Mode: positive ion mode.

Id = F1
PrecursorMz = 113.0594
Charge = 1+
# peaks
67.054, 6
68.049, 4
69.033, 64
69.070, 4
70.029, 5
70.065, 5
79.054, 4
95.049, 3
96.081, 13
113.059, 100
Composition C6H9O2+; not identified further. Retention time: 3.7 min.
Fragment ions: 67.054 C5H7+ (CH2O2 lost); 69.033 C4H5O+ (C2H4O lost); 69.070 C5H9+ (CO2 lost); 95.049 C6H7O+ (H2O lost); 113.059 C6H9O2+ (precursor)
Chance of each structure for C6H10O3 [M+H-H2O]+: (Hydroxyethyl)methacrylate, C=C(C)C(=O)OCCO: 0.39; not listed: 0.61

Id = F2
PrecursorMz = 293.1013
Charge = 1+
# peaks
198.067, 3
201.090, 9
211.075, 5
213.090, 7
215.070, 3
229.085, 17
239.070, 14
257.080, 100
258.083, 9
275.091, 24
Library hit: Altenuene; C15H16O6; [M+H]+; COc1cc(O)c2c(c1)C1=CC(O)C(O)CC1(C)OC2=O. No standard was run, so an isomer is possible. Retention time: 3.8 min.
Fragment ions: 201.090 C13H13O2+ (C2H4O4 lost); 211.075 C14H11O2+ (CH6O4 lost); 213.090 C14H13O2+ (CH4O4 lost); 215.070 C13H11O3+ (C2H6O3 lost); 229.085 C14H13O3+ (CH2O2 + H2O lost); 239.070 C15H11O3+ (3 H2O lost); 257.080 C15H13O4+ (2 H2O lost); 275.091 C15H15O5+ (H2O lost)

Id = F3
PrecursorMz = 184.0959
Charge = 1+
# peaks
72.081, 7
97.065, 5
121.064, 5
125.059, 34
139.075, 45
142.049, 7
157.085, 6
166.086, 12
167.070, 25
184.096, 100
Ion C9H14NO3+, likely [M+H]+ of C9H13NO3; structure open. Retention time: 4.0 min.
Fragment ions: 72.081 C4H10N+; 97.065 C6H9O+ (C3H5NO2 lost); 121.064 C8H9O+ (CH5NO2 lost); 125.059 C7H9O2+ (C2H5NO lost); 139.075 C8H11O2+ (CH3NO lost); 142.049 C6H8NO3+ (C3H6 lost); 157.085 C8H13O3+ (HCN lost); 166.086 C9H12NO2+ (H2O lost); 167.070 C9H11O3+ (NH3 lost); 184.096 C9H14NO3+ (precursor)
Chance of each structure for C9H13NO3 [M+H]+: 3-Aipta, CC(=O)C1=C(O)C(C(C)C)NC1=O: 0.15; not listed: 0.85

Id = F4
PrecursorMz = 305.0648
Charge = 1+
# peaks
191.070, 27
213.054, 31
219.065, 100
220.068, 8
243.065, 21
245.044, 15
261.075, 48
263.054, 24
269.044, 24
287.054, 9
Composition C15H13O7+; not identified further. Retention time: 3.6 min.
Fragment ions: 191.070 C11H11O3+; 213.054 C13H9O3+ (C2H4O4 lost); 219.065 C12H11O4+ (C3H2O3 lost); 243.065 C14H11O4+ (CH2O3 lost); 245.044 C13H9O5+ (C2H4O2 lost); 261.075 C14H13O5+ (CO2 lost); 263.054 C13H11O6+ (C2H2O lost); 269.044 C15H9O5+ (2 H2O lost); 287.054 C15H11O6+ (H2O lost)

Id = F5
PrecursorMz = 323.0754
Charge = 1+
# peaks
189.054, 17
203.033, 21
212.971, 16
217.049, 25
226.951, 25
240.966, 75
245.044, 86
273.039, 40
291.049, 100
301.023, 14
Ion C15H15O8+, likely [M+H]+ of C15H14O8; structure open. Retention time: 3.3 min.
Fragment ions: 189.054 C11H9O3+; 203.033 C11H7O4+; 217.049 C12H9O4+; 245.044 C13H9O5+ (C2H6O3 lost); 273.039 C14H9O6+ (CH6O2 lost); 291.049 C14H11O7+ (CH4O lost)

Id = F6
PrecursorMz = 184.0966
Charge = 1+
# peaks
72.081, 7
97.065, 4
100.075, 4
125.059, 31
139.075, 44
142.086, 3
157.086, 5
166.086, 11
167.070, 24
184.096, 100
Ion C9H14NO3+, likely [M+H]+ of C9H13NO3; structure open. Retention time: 3.8 min.
Fragment ions: 72.081 C4H10N+; 97.065 C6H9O+ (C3H5NO2 lost); 100.075 C5H10NO+ (C4H4O2 lost); 125.059 C7H9O2+ (C2H5NO lost); 139.075 C8H11O2+ (CH3NO lost); 142.086 C7H12NO2+ (C2H2O lost); 157.086 C8H13O3+ (HCN lost); 166.086 C9H12NO2+ (H2O lost); 167.070 C9H11O3+ (NH3 lost); 184.096 C9H14NO3+ (precursor)
Chance of each structure for C9H13NO3 [M+H]+: 3-Aipta, CC(=O)C1=C(O)C(C(C)C)NC1=O: 0.15; not listed: 0.85

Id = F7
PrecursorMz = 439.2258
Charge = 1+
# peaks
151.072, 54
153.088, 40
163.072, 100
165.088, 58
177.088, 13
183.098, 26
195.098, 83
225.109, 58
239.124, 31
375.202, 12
Unassigned. Retention time: 3.1 min.

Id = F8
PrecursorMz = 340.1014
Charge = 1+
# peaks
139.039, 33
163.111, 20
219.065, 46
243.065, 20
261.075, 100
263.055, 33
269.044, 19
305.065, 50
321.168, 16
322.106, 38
Ion C15H18NO8+, likely [M+NH4]+ of C15H14O8; structure open. Retention time: 3.8 min.
Fragment ions: 139.039 C7H7O3+; 163.111 C11H15O+; 219.065 C12H11O4+; 243.065 C14H11O4+ (CH7NO4 lost); 261.075 C14H13O5+ (CH5NO3 lost); 263.055 C13H11O6+ (C2H7NO2 lost); 269.044 C15H9O5+ (H9NO3 lost); 305.065 C15H13O7+ (H2O + NH3 lost)

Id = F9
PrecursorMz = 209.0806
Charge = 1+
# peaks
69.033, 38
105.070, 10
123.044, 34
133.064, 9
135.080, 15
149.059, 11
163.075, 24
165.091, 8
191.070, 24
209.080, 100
Composition C11H13O4+; not identified further. Retention time: 3.4 min.
Fragment ions: 69.033 C4H5O+; 105.070 C8H9+; 123.044 C7H7O2+ (C4H6O2 lost); 133.064 C9H9O+ (C2H4O3 lost); 135.080 C9H11O+ (C2H2O3 lost); 149.059 C9H9O2+ (C2H4O2 lost); 163.075 C10H11O2+ (CH2O2 lost); 165.091 C10H13O2+ (CO2 lost); 191.070 C11H11O3+ (H2O lost); 209.080 C11H13O4+ (precursor)

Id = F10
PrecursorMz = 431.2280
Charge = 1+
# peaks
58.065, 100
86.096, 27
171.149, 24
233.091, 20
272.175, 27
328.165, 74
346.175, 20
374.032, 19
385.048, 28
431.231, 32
Ion C22H31N4O5+, likely [M+H]+ of C22H30N4O5; structure open. Retention time: 3.8 min.
Fragment ions: 58.065 C3H8N+; 86.096 C5H12N+; 171.149 C9H19N2O+; 233.091 C12H13N2O3+; 272.175 C16H22N3O+; 328.165 C18H22N3O3+; 346.175 C18H24N3O4+ (C4H7NO lost); 431.231 C22H31N4O5+ (precursor)
Chance of each structure for C22H30N4O5 [M+H]+: CC(C)CC1NC(=O)C(C)N(C)C(=O)CNC(=O)C(=Cc2ccc(O)cc2)N(C)C1=O (in silico): 0.13; not listed: 0.87

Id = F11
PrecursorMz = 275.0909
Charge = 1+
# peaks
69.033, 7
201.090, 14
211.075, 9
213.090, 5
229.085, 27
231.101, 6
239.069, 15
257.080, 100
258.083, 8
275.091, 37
Composition C15H15O5+; not identified further. Retention time: 4.0 min.
Fragment ions: 69.033 C4H5O+; 201.090 C13H13O2+ (C2H2O3 lost); 211.075 C14H11O2+ (CH2O2 + H2O lost); 213.090 C14H13O2+ (CH2O3 lost); 229.085 C14H13O3+ (CH2O2 lost); 231.101 C14H15O3+ (CO2 lost); 239.069 C15H11O3+ (2 H2O lost); 257.080 C15H13O4+ (H2O lost); 275.091 C15H15O5+ (precursor)

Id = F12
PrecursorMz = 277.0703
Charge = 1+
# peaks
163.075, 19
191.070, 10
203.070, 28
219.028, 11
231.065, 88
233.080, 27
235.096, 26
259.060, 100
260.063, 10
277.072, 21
Composition C14H13O6+; not identified further. Retention time: 3.4 min.
Fragment ions: 163.075 C10H11O2+; 191.070 C11H11O3+ (C3H2O3 lost); 203.070 C12H11O3+ (C2H2O3 lost); 219.028 C11H7O5+ (C3H6O lost); 231.065 C13H11O4+ (CH2O2 lost); 233.080 C13H13O4+ (CO2 lost); 259.060 C14H11O5+ (H2O lost); 277.072 C14H13O6+ (precursor)

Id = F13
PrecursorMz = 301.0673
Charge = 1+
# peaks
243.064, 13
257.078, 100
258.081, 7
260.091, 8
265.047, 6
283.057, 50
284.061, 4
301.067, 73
Ion C14H14NaO6+, likely [M+Na]+ of C14H14O6; structure open. Retention time: 3.5 min.
Fragment ions: 243.064 C14H11O4+ (H3NaO2 lost); 257.078 C13H14NaO4+ (CO2 lost); 283.057 C14H12NaO5+ (H2O lost); 301.067 C14H14NaO6+ (precursor)
Chance of each structure for C14H14O6 [M+Na]+: Alternarienonic acid, COc1cc(O)c(C(=O)O)c(C2=C(C)CC(O)C2=O)c1: 0.12; COc1cc(O)c2c(c1)C(C(=O)O)=C(C)CC(O)C2=O: 0.03; not listed: 0.85

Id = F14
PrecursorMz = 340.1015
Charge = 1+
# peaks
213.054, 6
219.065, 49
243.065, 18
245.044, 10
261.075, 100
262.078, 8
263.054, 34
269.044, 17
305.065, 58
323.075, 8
Composition C15H18NO8+; not identified further. Retention time: 3.6 min.
Fragment ions: 213.054 C13H9O3+; 219.065 C12H11O4+; 243.065 C14H11O4+ (CH7NO4 lost); 245.044 C13H9O5+ (C2H9NO3 lost); 261.075 C14H13O5+ (CH5NO3 lost); 263.054 C13H11O6+ (C2H7NO2 lost); 269.044 C15H9O5+ (H9NO3 lost); 305.065 C15H13O7+ (H2O + NH3 lost); 323.075 C15H15O8+ (NH3 lost)

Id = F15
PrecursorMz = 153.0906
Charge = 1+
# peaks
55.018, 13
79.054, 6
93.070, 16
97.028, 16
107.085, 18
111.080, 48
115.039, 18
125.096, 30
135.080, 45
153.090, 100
Composition C9H13O2+; not identified further. Retention time: 4.0 min.
Fragment ions: 55.018 C3H3O+ (C6H10O lost); 79.054 C6H7+ (C3H6O2 lost); 93.070 C7H9+ (C2H4O2 lost); 97.028 C5H5O2+ (C4H8 lost); 107.085 C8H11+ (CH2O2 lost); 111.080 C7H11O+ (C2H2O lost); 125.096 C8H13O+ (CO lost); 135.080 C9H11O+ (H2O lost); 153.090 C9H13O2+ (precursor)

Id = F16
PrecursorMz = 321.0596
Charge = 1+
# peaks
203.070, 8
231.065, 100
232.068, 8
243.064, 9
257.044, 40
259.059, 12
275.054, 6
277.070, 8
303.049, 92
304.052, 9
Ion C15H13O8+, likely [M+H]+ of C15H12O8; structure open. Retention time: 3.5 min.
Fragment ions: 203.070 C12H11O3+; 231.065 C13H11O4+ (C2H2O4 lost); 243.064 C14H11O4+ (CH2O4 lost); 257.044 C14H9O5+ (CH2O2 + H2O lost); 259.059 C14H11O5+ (CH2O3 lost); 275.054 C14H11O6+ (CH2O2 lost); 277.070 C14H13O6+ (CO2 lost); 303.049 C15H11O7+ (H2O lost)
Chance of each structure for C15H12O8 [M+H]+: alternarian acid, COc1cc(O)c(C(=O)O)c(-c2c(C)cc(C(=O)O)oc2=O)c1: 0.30; Alternatain B, COc1cc(O)c(C(=O)O)c(-c2cc(=O)oc(C(=O)O)c2C)c1: 0.07; COc1cc(O)c(C(=O)O)c(-c2c(C)cc(=O)oc2C(=O)O)c1: 0.04; COc1cc(O)cc(-c2c(C)cc(C(=O)O)oc2=O)c1C(=O)O: 0.04; COc1cc(O)c2c(=O)oc(C(=O)O)c(C(C)=CC(=O)O)c2c1: 0.03; not listed: 0.52

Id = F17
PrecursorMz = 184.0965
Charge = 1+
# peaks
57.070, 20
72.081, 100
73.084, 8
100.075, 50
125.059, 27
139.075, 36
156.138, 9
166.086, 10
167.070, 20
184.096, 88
Composition C9H14NO3+; not identified further. Retention time: 3.6 min.
Fragment ions: 57.070 C4H9+; 72.081 C4H10N+; 100.075 C5H10NO+ (C4H4O2 lost); 125.059 C7H9O2+ (C2H5NO lost); 139.075 C8H11O2+ (CH3NO lost); 166.086 C9H12NO2+ (H2O lost); 167.070 C9H11O3+ (NH3 lost); 184.096 C9H14NO3+ (precursor)

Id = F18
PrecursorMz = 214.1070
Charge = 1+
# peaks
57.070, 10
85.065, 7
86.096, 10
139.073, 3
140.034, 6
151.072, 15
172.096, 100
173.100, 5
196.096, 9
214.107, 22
Composition C10H16NO4+; not identified further. Retention time: 3.1 min.
Fragment ions: 57.070 C4H9+; 85.065 C5H9O+; 86.096 C5H12N+; 140.034 C6H6NO3+ (C4H10O lost); 172.096 C8H14NO3+ (C2H2O lost); 196.096 C10H14NO3+ (H2O lost); 214.107 C10H16NO4+ (precursor)

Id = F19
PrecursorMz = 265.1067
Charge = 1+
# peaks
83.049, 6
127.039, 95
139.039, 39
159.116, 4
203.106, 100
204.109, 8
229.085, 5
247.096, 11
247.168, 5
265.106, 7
Composition C14H17O5+; not identified further. Retention time: 4.1 min.
Fragment ions: 83.049 C5H7O+; 127.039 C6H7O3+; 139.039 C7H7O3+; 159.116 C12H15+; 203.106 C13H15O2+ (CH2O3 lost); 229.085 C14H13O3+ (2 H2O lost); 247.096 C14H15O4+ (H2O lost); 265.106 C14H17O5+ (precursor)

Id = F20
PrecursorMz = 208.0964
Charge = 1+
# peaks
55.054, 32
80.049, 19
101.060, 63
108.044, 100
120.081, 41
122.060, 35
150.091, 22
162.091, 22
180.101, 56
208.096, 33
Composition C11H14NO3+; not identified further. Retention time: 3.7 min.
Fragment ions: 55.054 C4H7+; 80.049 C5H6N+; 101.060 C5H9O2+; 108.044 C6H6NO+; 120.081 C8H10N+ (C3H4O3 lost); 122.060 C7H8NO+ (C4H6O2 lost); 150.091 C9H12NO+ (C2H2O2 lost); 162.091 C10H12NO+ (CH2O2 lost); 180.101 C10H14NO2+ (CO lost); 208.096 C11H14NO3+ (precursor)
Chance of each structure: 5-[2-formyl-5-(hydroxymethyl)pyrrol-1-yl]pentanoic acid, O=Cc1ccc(CO)n1CCCCC(=O)O as [M+H-H2O]+ (in silico): 0.06; CC(C)C1C(=O)OCc2ccc(C=O)n21 as [M+H]+: 0.06; CC(CC(=O)O)Cn1c(C=O)ccc1CO as [M+H-H2O]+ (in silico): 0.03; not listed: 0.85

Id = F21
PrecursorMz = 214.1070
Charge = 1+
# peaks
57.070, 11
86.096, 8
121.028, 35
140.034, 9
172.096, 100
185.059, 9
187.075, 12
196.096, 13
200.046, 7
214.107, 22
Ion C10H16NO4+, likely [M+H]+ of C10H15NO4; structure open. Retention time: 3.6 min.
Fragment ions: 57.070 C4H9+; 86.096 C5H12N+; 121.028 C7H5O2+ (C3H11NO2 lost); 140.034 C6H6NO3+ (C4H10O lost); 172.096 C8H14NO3+ (C2H2O lost); 196.096 C10H14NO3+ (H2O lost); 214.107 C10H16NO4+ (precursor)

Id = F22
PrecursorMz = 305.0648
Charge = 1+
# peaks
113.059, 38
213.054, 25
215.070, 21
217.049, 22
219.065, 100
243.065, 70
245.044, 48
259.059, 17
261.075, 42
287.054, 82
Composition C15H13O7+; not identified further. Retention time: 3.3 min.
Fragment ions: 213.054 C13H9O3+ (C2H4O4 lost); 215.070 C13H11O3+ (C2H2O4 lost); 217.049 C12H9O4+ (C3H4O3 lost); 219.065 C12H11O4+ (C3H2O3 lost); 243.065 C14H11O4+ (CH2O3 lost); 245.044 C13H9O5+ (C2H4O2 lost); 259.059 C14H11O5+ (CH2O2 lost); 261.075 C14H13O5+ (CO2 lost); 287.054 C15H11O6+ (H2O lost)

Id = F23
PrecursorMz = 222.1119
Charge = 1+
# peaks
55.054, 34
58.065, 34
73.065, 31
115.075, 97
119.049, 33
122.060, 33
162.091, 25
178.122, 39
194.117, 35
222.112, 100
Composition C12H16NO3+; not identified further. Retention time: 3.6 min.
Fragment ions: 55.054 C4H7+; 58.065 C3H8N+; 73.065 C4H9O+; 115.075 C6H11O2+; 119.049 C8H7O+; 122.060 C7H8NO+; 162.091 C10H12NO+ (C2H4O2 lost); 178.122 C11H16NO+ (CO2 lost); 194.117 C11H16NO2+ (CO lost); 222.112 C12H16NO3+ (precursor)

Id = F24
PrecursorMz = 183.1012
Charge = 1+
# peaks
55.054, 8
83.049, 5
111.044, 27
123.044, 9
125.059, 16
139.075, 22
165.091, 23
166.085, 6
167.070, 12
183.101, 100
Composition C10H15O3+; not identified further. Retention time: 3.4 min.
Fragment ions: 55.054 C4H7+; 83.049 C5H7O+; 111.044 C6H7O2+ (C4H8O lost); 123.044 C7H7O2+ (C3H8O lost); 125.059 C7H9O2+ (C3H6O lost); 139.075 C8H11O2+ (C2H4O lost); 165.091 C10H13O2+ (H2O lost); 167.070 C9H11O3+ (CH4 lost); 183.101 C10H15O3+ (precursor)

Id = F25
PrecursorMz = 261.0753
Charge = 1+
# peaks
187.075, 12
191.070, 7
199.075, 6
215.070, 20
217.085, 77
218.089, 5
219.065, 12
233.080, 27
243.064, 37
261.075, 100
Composition C14H13O5+; not identified further. Retention time: 3.6 min.
Fragment ions: 187.075 C12H11O2+ (C2H2O3 lost); 191.070 C11H11O3+ (C3H2O2 lost); 199.075 C13H11O2+ (CH2O3 lost); 215.070 C13H11O3+ (CH2O2 lost); 217.085 C13H13O3+ (CO2 lost); 219.065 C12H11O4+ (C2H2O lost); 233.080 C13H13O4+ (CO lost); 243.064 C14H11O4+ (H2O lost); 261.075 C14H13O5+ (precursor)

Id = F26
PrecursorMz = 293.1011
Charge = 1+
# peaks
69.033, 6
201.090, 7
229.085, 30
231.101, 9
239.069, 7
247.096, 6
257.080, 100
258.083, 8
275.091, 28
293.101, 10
[M+H]+ of Altenuene (C15H16O6); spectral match. COc1cc(O)c2c(c1)C1=CC(O)C(O)CC1(C)OC2=O. Retention time: 4.0 min.
Fragment ions: 201.090 C13H13O2+ (C2H4O4 lost); 229.085 C14H13O3+ (CH2O2 + H2O lost); 231.101 C14H15O3+ (CH2O3 lost); 239.069 C15H11O3+ (3 H2O lost); 247.096 C14H15O4+ (CH2O2 lost); 257.080 C15H13O4+ (2 H2O lost); 275.091 C15H15O5+ (H2O lost); 293.101 C15H17O6+ (precursor)

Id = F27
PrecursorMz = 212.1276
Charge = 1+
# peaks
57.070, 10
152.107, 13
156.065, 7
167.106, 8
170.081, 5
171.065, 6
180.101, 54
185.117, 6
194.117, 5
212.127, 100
Ion C11H18NO3+, likely [M+H]+ of C11H17NO3; structure open. Retention time: 3.2 min.
Fragment ions: 57.070 C4H9+; 152.107 C9H14NO+ (C2H4O2 lost); 156.065 C7H10NO3+ (C4H8 lost); 167.106 C10H15O2+ (CH3NO lost); 170.081 C8H12NO3+ (C3H6 lost); 180.101 C10H14NO2+ (CH4O lost); 185.117 C10H17O3+ (HCN lost); 194.117 C11H16NO2+ (H2O lost); 212.127 C11H18NO3+ (precursor)

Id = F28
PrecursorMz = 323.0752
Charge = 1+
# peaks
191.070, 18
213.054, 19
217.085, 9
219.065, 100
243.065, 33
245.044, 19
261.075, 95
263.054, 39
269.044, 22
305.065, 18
Composition C15H15O8+; not identified further. Retention time: 3.6 min.
Fragment ions: 191.070 C11H11O3+; 213.054 C13H9O3+; 217.085 C13H13O3+; 219.065 C12H11O4+; 243.065 C14H11O4+ (CH4O4 lost); 245.044 C13H9O5+ (C2H6O3 lost); 261.075 C14H13O5+ (CH2O3 lost); 263.054 C13H11O6+ (C2H4O2 lost); 269.044 C15H9O5+ (3 H2O lost); 305.065 C15H13O7+ (H2O lost)

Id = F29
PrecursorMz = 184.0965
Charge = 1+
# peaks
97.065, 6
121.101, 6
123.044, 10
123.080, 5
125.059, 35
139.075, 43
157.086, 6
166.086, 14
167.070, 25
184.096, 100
Ion C9H14NO3+, likely [M+H]+ of C9H13NO3; structure open. Retention time: 3.1 min.
Fragment ions: 97.065 C6H9O+ (C3H5NO2 lost); 123.044 C7H7O2+ (C2H7NO lost); 123.080 C8H11O+ (CH3NO2 lost); 125.059 C7H9O2+ (C2H5NO lost); 139.075 C8H11O2+ (CH3NO lost); 157.086 C8H13O3+ (HCN lost); 166.086 C9H12NO2+ (H2O lost); 167.070 C9H11O3+ (NH3 lost); 184.096 C9H14NO3+ (precursor)
Chance of each structure for C9H13NO3 [M+H]+: 3-Aipta, CC(=O)C1=C(O)C(C(C)C)NC1=O: 0.20; not listed: 0.80

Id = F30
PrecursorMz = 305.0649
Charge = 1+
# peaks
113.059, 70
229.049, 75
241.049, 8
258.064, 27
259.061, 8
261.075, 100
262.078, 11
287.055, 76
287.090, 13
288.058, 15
Ion C15H13O7+, likely [M+H]+ of C15H12O7; structure open. Retention time: 3.4 min.
Fragment ions: 229.049 C13H9O4+ (C2H4O3 lost); 241.049 C14H9O4+ (CH2O2 + H2O lost); 261.075 C14H13O5+ (CO2 lost); 287.055 C15H11O6+ (H2O lost)

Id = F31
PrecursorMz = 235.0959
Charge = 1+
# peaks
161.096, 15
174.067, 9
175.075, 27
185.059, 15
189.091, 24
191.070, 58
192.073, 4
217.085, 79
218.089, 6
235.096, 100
Ion C13H15O4+, likely [M+H]+ of C13H14O4; structure open. Retention time: 3.6 min.
Fragment ions: 161.096 C11H13O+ (C2H2O3 lost); 174.067 C11H10O2+•; 175.075 C11H11O2+ (C2H4O2 lost); 185.059 C12H9O2+ (CH6O2 lost); 189.091 C12H13O2+ (CH2O2 lost); 191.070 C11H11O3+ (C2H4O lost); 217.085 C13H13O3+ (H2O lost); 235.096 C13H15O4+ (precursor)

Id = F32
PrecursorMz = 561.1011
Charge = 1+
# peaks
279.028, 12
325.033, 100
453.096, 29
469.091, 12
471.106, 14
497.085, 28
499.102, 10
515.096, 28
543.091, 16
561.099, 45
Ion C29H21O12+, likely [M+H]+ of C29H20O12; structure open. Retention time: 4.2 min.
Fragment ions: 325.033 C17H9O7+; 453.096 C27H17O7+; 469.091 C27H17O8+ (C2H4O4 lost); 471.106 C27H19O8+ (C2H2O4 lost); 497.085 C28H17O9+ (CH2O2 + H2O lost); 499.102 C28H19O9+ (CH2O3 lost); 515.096 C28H19O10+ (CH2O2 lost); 543.091 C29H19O11+ (H2O lost); 561.099 C29H21O12+ (precursor)
Chance of each structure for C29H20O12 [M+H]+: Verrulactone E, COc1cc(O)c2c(c1)C1=CC(=O)C3(O)c4c(OC)cc(O)c5c(=O)oc6cc(O)c(O)c(c6c45)C3C1(C)OC2=O: 0.16; Alternarlactone B, COc1cc(O)c2c(c1)C1=CC(=O)C3(O)Oc4c(O)cc5oc(=O)c6c(O)cc(OC)cc6c5c4C3C1(C)OC2=O: 0.16; not listed: 0.68

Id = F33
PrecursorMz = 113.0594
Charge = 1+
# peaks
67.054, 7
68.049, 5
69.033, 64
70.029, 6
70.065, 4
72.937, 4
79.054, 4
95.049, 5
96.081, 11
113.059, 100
Composition C6H9O2+; not identified further. Retention time: 3.3 min.
Fragment ions: 67.054 C5H7+ (CH2O2 lost); 69.033 C4H5O+ (C2H4O lost); 95.049 C6H7O+ (H2O lost); 113.059 C6H9O2+ (precursor)
Chance of each structure for C6H10O3 [M+H-H2O]+: (Hydroxyethyl)methacrylate, C=C(C)C(=O)OCCO: 0.39; not listed: 0.61

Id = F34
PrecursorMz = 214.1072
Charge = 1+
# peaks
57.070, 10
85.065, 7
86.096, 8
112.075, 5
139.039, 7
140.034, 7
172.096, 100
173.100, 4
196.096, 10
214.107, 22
Ion C10H16NO4+, likely [M+H]+ of C10H15NO4; structure open. Retention time: 3.4 min.
Fragment ions: 57.070 C4H9+; 85.065 C5H9O+; 86.096 C5H12N+; 112.075 C6H10NO+; 139.039 C7H7O3+ (C3H9NO lost); 140.034 C6H6NO3+ (C4H10O lost); 172.096 C8H14NO3+ (C2H2O lost); 196.096 C10H14NO3+ (H2O lost); 214.107 C10H16NO4+ (precursor)

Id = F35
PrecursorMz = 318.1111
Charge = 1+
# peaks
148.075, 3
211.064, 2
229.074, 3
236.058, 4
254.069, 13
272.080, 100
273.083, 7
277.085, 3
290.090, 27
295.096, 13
No annotation. Retention time: 3.9 min.

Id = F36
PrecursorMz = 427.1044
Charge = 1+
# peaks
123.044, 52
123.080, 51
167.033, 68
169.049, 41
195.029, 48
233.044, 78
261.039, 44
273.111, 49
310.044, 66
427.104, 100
Ion C19H23O9S+, likely [M+H]+ of C19H22O9S; structure open. Retention time: 3.6 min.
Fragment ions: 123.044 C7H7O2+; 123.080 C8H11O+; 167.033 C8H7O4+; 169.049 C8H9O4+; 195.029 C9H7O5+; 233.044 C12H9O5+; 261.039 C13H9O6+; 273.111 C16H17O4+; 427.104 C19H23O9S+ (precursor)
Chance of each structure for C19H22O9S [M+H]+: Cyclosulfoxicurvularin, CC1CCCC2C(C(=O)c3c(O)cc(O)cc3CC(=O)O1)C(O)(C(=O)O)C[S+]2[O-]: 0.20; not listed: 0.80

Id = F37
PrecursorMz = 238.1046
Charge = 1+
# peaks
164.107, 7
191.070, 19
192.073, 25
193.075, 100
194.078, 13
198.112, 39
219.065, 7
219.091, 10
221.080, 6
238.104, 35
No annotation. Retention time: 3.4 min.

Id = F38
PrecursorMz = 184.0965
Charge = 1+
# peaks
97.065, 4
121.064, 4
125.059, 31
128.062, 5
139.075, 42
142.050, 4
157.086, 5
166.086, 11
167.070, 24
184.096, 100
Ion C9H14NO3+, likely [M+H]+ of C9H13NO3; structure open. Retention time: 4.2 min.
Fragment ions: 97.065 C6H9O+ (C3H5NO2 lost); 121.064 C8H9O+ (CH5NO2 lost); 125.059 C7H9O2+ (C2H5NO lost); 139.075 C8H11O2+ (CH3NO lost); 142.050 C6H8NO3+ (C3H6 lost); 157.086 C8H13O3+ (HCN lost); 166.086 C9H12NO2+ (H2O lost); 167.070 C9H11O3+ (NH3 lost); 184.096 C9H14NO3+ (precursor)
Chance of each structure for C9H13NO3 [M+H]+: 3-Aipta, CC(=O)C1=C(O)C(C(C)C)NC1=O: 0.15; not listed: 0.85

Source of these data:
Organism or sample type: Alternaria
Mass spectrometer: Q Exactive
Study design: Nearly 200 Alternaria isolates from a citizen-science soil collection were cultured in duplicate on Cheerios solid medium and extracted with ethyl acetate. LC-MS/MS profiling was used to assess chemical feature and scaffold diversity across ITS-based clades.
Extract: ethyl acetate
Material: fungal culture extract
Time: 3 weeks
Method: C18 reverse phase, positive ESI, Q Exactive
Dataset: Chemical and Genetic Fungal Diversity
Accession: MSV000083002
